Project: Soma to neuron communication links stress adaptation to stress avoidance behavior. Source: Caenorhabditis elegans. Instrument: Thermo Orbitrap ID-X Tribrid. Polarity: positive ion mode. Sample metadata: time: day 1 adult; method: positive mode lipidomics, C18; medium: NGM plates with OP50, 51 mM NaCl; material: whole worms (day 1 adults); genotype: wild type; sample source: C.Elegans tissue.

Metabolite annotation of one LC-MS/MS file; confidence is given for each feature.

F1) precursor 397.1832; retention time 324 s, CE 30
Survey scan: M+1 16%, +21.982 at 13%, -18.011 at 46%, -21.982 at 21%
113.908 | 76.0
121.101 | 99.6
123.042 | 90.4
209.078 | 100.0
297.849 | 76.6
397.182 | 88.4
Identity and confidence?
Composition C18H30NaO8+; not identified further. (p = 0.93).
Peaks: 397.182 precursor; 209.078 C9H14NaO4+; 123.042 C5H8NaO2+; 121.101 C9H13+
Structure candidates for C18H30O8 [M+Na]+, most likely first: tetraethyl hexane-1,1,6,6-tetracarboxylate, CCOC(=O)C(CCCCC(C(=O)OCC)C(=O)OCC)C(=O)OCC (28%); none of these (72%)

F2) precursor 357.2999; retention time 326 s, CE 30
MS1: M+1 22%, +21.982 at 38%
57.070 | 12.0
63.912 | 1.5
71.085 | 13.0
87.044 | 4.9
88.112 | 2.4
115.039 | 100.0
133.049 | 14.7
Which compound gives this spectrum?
Likely formula C21H40O4 ([M+H]+, ion C21H41O4+). Likely class: Fatty Acyls. (p = 0.99).
Peaks: 133.049 C5H9O4+; 115.039 C5H7O3+; 87.044 C4H7O2+; 71.085 C5H11+; 57.070 C4H9+
Structure candidates for C21H40O4 [M+H]+, most likely first: bis(2-ethylhexyl) pentanedioate, CCCCC(CC)COC(=O)CCCC(=O)OCC(CC)CCCC (14%); bis(2-ethylhexyl) 2-methylbutanedioate, CCCCC(CC)COC(=O)CC(C)C(=O)OCC(CC)CCCC (3%); none of these (83%)

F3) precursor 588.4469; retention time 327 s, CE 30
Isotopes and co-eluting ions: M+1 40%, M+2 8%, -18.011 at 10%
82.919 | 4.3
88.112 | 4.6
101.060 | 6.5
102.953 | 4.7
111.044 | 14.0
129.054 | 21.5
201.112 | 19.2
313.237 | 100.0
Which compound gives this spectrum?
Composition C32H62NO8+; not identified further. (p = 0.98).
Peaks: 313.237 C18H33O4+; 201.112 C10H17O4+; 129.054 C6H9O3+; 111.044 C6H7O2+; 101.060 C5H9O2+
